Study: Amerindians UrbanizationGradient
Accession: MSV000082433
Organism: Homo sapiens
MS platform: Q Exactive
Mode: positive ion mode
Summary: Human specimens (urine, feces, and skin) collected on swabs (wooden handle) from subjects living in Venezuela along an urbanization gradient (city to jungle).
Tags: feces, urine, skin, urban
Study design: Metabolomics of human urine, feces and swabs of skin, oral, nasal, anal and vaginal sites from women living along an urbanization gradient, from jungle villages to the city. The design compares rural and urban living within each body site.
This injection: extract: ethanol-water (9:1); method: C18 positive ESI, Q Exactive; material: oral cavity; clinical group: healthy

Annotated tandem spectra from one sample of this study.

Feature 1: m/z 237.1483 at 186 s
69.0340 11 C4H5O+
71.0496 20 C4H7O+
81.0700 16 C6H9+
93.0700 21 C7H9+
95.0492 12 C6H7O+
95.0856 16 C7H11+
99.0806 35 C6H11O+
105.0701 12 C8H9+
107.0856 19 C8H11+
109.0651 16 C7H9O+
109.1012 11 C8H13+
119.0856 12 C9H11+
121.0649 16 C8H9O+
121.1012 22
123.0805 19 C8H11O+
127.1118 23 C8H15O+
131.0856 19 C10H11+
133.1012 9
137.0598 10 C8H9O2+
137.0964 9 C9H13O+
139.0754 95 C8H11O2+
149.0962 31 C10H13O+
151.0755 61 C9H11O2+
159.0807 10 C11H11O+
159.1169 12 C12H15+
161.0964 11 C11H13O+
163.0753 11 C10H11O2+
173.1325 12 C13H17+
175.0756 59 C11H11O2+
177.0912 9 C11H13O2+
177.1279 9 C12H17O+
191.1429 13 C13H19O+
201.1270 12 C14H17O+
219.1023 34
219.1379 61 C14H19O2+
237.1482 100 C14H21O3+ precursor
ID: Composition C14H21O3+; not identified further.

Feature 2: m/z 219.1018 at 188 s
56.9653 4
81.0701 3
107.0493 8 C7H7O+
131.0854 4 C10H11+
159.0808 5 C11H11O+
159.1168 4
160.0524 4
162.0674 3
172.9524 8
175.0754 100 C11H11O2+
176.0791 4
178.0644 12
186.0621 4
189.0908 3
191.1072 5 C12H15O2+
201.1275 3
219.1016 57 C13H15O3+ precursor
ID: Composition C13H15O3+; not identified further.

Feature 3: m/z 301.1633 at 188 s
79.0544 4 C6H7+
81.0701 5 C6H9+
83.0857 4 C6H11+
93.0700 12 C7H9+
95.0856 16 C7H11+
99.0441 7 C5H7O2+
107.0492 8 C7H7O+
107.0856 12 C8H11+
119.0856 6 C9H11+
121.1012 10
125.0600 3
135.1168 41 C10H15+
145.1012 19 C11H13+
163.1119 65 C11H15O+
164.1152 3
181.1224 14 C11H17O2+
209.1171 3
227.1280 100 C12H19O4+
228.1313 5
265.1430 8 C15H21O4+
266.1465 3
283.1535 30 C15H23O5+
ID: C15H25O6+; most likely C15H24O6 as [M+H]+. No structure assigned.

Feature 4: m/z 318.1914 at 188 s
81.0701 5 C6H9+
93.0700 6 C7H9+
95.0856 10 C7H11+
107.0492 23 C7H7O+
107.0856 7 C8H11+
119.0858 4
121.1012 6
135.1169 26 C10H15+
145.1012 10 C11H13+
163.1119 45 C11H15O+
170.0674 3
181.1225 12 C11H17O2+
209.1167 3
227.1281 100 C12H19O4+
228.1311 6
251.0932 4
283.1537 68 C15H23O5+
284.1573 6
ID: C15H28NO6+; most likely C15H24O6 as [M+NH4]+. No structure assigned.

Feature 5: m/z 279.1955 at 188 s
81.0702 70 C6H9+
85.0651 39 C5H9O+
93.0699 46 C7H9+
95.0492 22 C6H7O+
95.0855 41 C7H11+
105.0699 36 C8H9+
107.0856 58 C8H11+
109.0648 84 C7H9O+
109.1013 31 C8H13+
111.0804 55 C7H11O+
119.0854 38 C9H11+
121.0650 22 C8H9O+
121.1013 32
123.0805 55 C8H11O+
125.0962 93 C8H13O+
127.1116 23 C8H15O+
129.0914 37 C7H13O2+
131.0856 22 C10H11+
133.1013 47
135.0805 39 C9H11O+
137.0963 23 C9H13O+
145.1013 32 C11H13+
147.1169 24 C11H15+
149.0235 85
149.0960 46 C10H13O+
151.0758 31 C9H11O2+
151.1119 100 C10H15O+
175.1115 24 C12H15O+
179.1064 22 C11H15O2+
211.0755 55
215.1439 27 C15H19O+
225.0911 61
237.0914 57
261.1490 26
261.1845 36 C17H25O2+
279.1948 28 C17H27O3+ precursor
ID: Composition C17H27O3+; not identified further.

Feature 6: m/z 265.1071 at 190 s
85.0649 10 C5H9O+
93.0700 14 C7H9+
95.0856 8 C7H11+
99.0442 14 C5H7O2+
105.0700 8 C8H9+
107.0856 7 C8H11+
109.0649 10 C7H9O+
113.0596 11 C6H9O2+
121.0649 8 C8H9O+
123.0804 10 C8H11O+
135.0804 10 C9H11O+
137.0961 8 C9H13O+
149.0600 8 C9H9O2+
151.0755 11 C9H11O2+
157.0647 10 C11H9O+
159.0806 17 C11H11O+
161.0598 14 C10H9O2+
161.0963 11 C11H13O+
163.0756 7 C10H11O2+
165.0548 27 C9H9O3+
165.0912 100 C10H13O2+
166.0991 32 C10H14O2+•
175.0757 10 C11H11O2+
176.0834 28 C11H12O2+•
180.0782 45 C10H12O3+•
187.0756 9 C12H11O2+
187.1118 9 C13H15O+
189.0914 12 C12H13O2+
191.1065 11 C12H15O2+
193.0860 13 C11H13O3+
194.0938 18 C11H14O3+•
205.1223 9
208.0733 25 C11H12O4+•
219.1380 8
229.1236 8
247.1328 12
ID: Composition C14H17O5+; not identified further.

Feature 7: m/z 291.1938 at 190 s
71.0495 13 C4H7O+
81.0700 17 C6H9+
93.0700 13 C7H9+
95.0492 9 C6H7O+
95.0854 12 C7H11+
97.0648 10 C6H9O+
99.0442 63 C5H7O2+
99.0806 9 C6H11O+
105.0701 24 C8H9+
107.0856 17 C8H11+
109.0649 15 C7H9O+
109.1012 21 C8H13+
119.0856 31 C9H11+
121.1013 15
123.0804 12 C8H11O+
123.1169 9 C9H15+
131.0855 11 C10H11+
133.1012 35
135.0805 48 C9H11O+
137.0962 47 C9H13O+
138.1043 9
145.1013 31 C11H13+
147.1169 100 C11H15+
149.0965 10 C10H13O+
153.0912 12 C9H13O2+
157.1015 12 C12H13+
159.1167 9 C12H15+
163.1120 16 C11H15O+
173.1323 17 C13H17+
197.1326 17 C15H17+
213.1635 11 C16H21+
215.1434 35 C15H19O+
249.1461 10
255.1765 11
273.1848 47 C18H25O2+
291.1953 20 C18H27O3+ precursor
ID: Composition C18H27O3+; not identified further.

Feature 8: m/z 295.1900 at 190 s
81.0700 30 C6H9+
83.0493 23 C5H7O+
93.0700 35 C7H9+
95.0856 35 C7H11+
99.0441 30 C5H7O2+
101.0598 51 C5H9O2+
107.0856 38 C8H11+
109.0650 25 C7H9O+
109.1012 34 C8H13+
111.0805 41 C7H11O+
119.0857 25 C9H11+
121.1012 27
123.0805 29 C8H11O+
125.0597 32 C7H9O2+
125.0961 74 C8H13O+
127.0755 23 C7H11O2+
127.1120 24 C8H15O+
133.1012 44
135.0805 31 C9H11O+
139.0753 33 C8H11O2+
139.1118 29 C9H15O+
145.1010 32 C11H13+
149.0962 58 C10H13O+
151.1120 50 C10H15O+
153.0911 56 C9H13O2+
159.1169 20 C12H15+
165.0914 29 C10H13O2+
167.1068 90 C10H15O2+
177.0914 22 C11H13O2+
183.1017 49 C10H15O3+
195.1015 100 C11H15O3+
209.1174 59 C12H17O3+
259.1689 28 C17H23O2+
276.1955 62
277.1790 42 C17H25O3+
295.1855 31
ID: Composition C17H27O4+; not identified further.

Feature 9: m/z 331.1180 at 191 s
81.0700 13 C6H9+
93.0700 10 C7H9+
95.0856 11 C7H11+
99.0443 11 C5H7O2+
107.0855 10 C8H11+
109.0649 15 C7H9O+
109.1014 10 C8H13+
111.0806 9 C7H11O+
125.0962 26 C8H13O+
127.0754 14 C7H11O2+
133.1013 14
137.0598 48 C8H9O2+
149.0600 13 C9H9O2+
149.0957 13 C10H13O+
151.0390 13 C8H7O3+
151.1124 14 C10H15O+
153.0912 12 C9H13O2+
161.0598 53 C10H9O2+
167.1067 30 C10H15O2+
193.0650 13 C14H9O+
195.1014 32 C11H15O3+
209.1166 10
213.0918 9 C14H13O2+
221.0601 23 C15H9O2+
225.0912 47 C15H13O2+
253.0860 100 C16H13O3+
254.0916 12
259.1693 11
277.1798 16
281.0805 11 C17H13O4+
285.1118 36 C17H17O4+
295.1904 22
296.1927 10
301.1061 9 C17H17O5+
313.1068 27 C18H17O5+
331.1167 20 C18H19O6+ precursor
ID: C18H19O6+; most likely C18H18O6 as [M+H]+. No structure assigned.
Possible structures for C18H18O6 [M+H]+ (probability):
- Ficusal, COc1cc(C2Oc3c(OC)cc(C=O)cc3C2CO)ccc1O 0.37
- COc1cc(O)cc(C2Oc3c(OC)cc(C=O)cc3C2CO)c1 0.04
- 3,4-bis(4-hydroxy-3-methoxyphenyl)oxolan-2-one, COc1cc(C2COC(=O)C2c2ccc(O)c(OC)c2)ccc1O 0.03
- something else 0.56

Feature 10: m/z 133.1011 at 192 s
56.9653 3
77.0131 2
86.0966 2
88.0230 3
89.0020 6
90.0007 2
91.0543 14 C7H7+
93.0698 2 C7H9+
98.0074 4
105.0700 41 C8H9+
106.0731 2
122.0195 3
131.0857 5
133.1012 100
ID: Composition C10H13+; not identified further.

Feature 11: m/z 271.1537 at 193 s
57.0340 12 C3H5O+
67.0546 18 C5H7+
69.0702 7 C5H9+
71.0495 3
79.0545 5 C6H7+
81.0701 21 C6H9+
83.0494 5 C5H7O+
85.0649 4 C5H9O+
91.0543 23 C7H7+
93.0700 14 C7H9+
95.0855 4 C7H11+
99.0441 5 C5H7O2+
105.0699 18 C8H9+
107.0856 28 C8H11+
109.0648 5 C7H9O+
109.1013 54 C8H13+
113.0598 3
123.1169 14 C9H15+
127.0755 5 C7H11O2+
133.1012 100
134.1046 4
151.1119 67 C10H15O+
169.1225 11 C10H17O2+
215.1281 7 C11H19O4+
253.1434 16 C14H21O4+
271.1536 43 C14H23O5+ precursor
ID: Composition C14H23O5+; not identified further.

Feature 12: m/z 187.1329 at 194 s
55.0548 9 C4H7+
56.9654 6
59.0497 10 C3H7O+
67.0547 15 C5H7+
69.0703 5 C5H9+
71.0495 8 C4H7O+
79.0544 3 C6H7+
81.0701 56 C6H9+
83.0857 30 C6H11+
85.0650 4 C5H9O+
88.0217 3
91.0542 4 C7H7+
93.0700 19 C7H9+
95.0857 10 C7H11+
97.1012 5 C7H13+
97.9913 3
105.0700 6 C8H9+
107.0856 6 C8H11+
109.1013 8 C8H13+
111.0806 7
123.0807 8 C8H11O+
123.1169 100 C9H15+
124.1202 4
131.0542 3
131.0859 3
133.1013 31
141.1275 4 C9H17O+
151.1119 6 C10H15O+
169.1225 5 C10H17O2+
187.1329 18 C10H19O3+ precursor
ID: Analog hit: 3-hydroxy-8-undecenoic acid | CCC=CCCCCC(O)CC(=O)O | [M+H]+ | delta -14.0157 | -CH2. (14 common, 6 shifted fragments) Likely C10H18O3, observed as [M+H]+. Treat the relationship as a lead only.
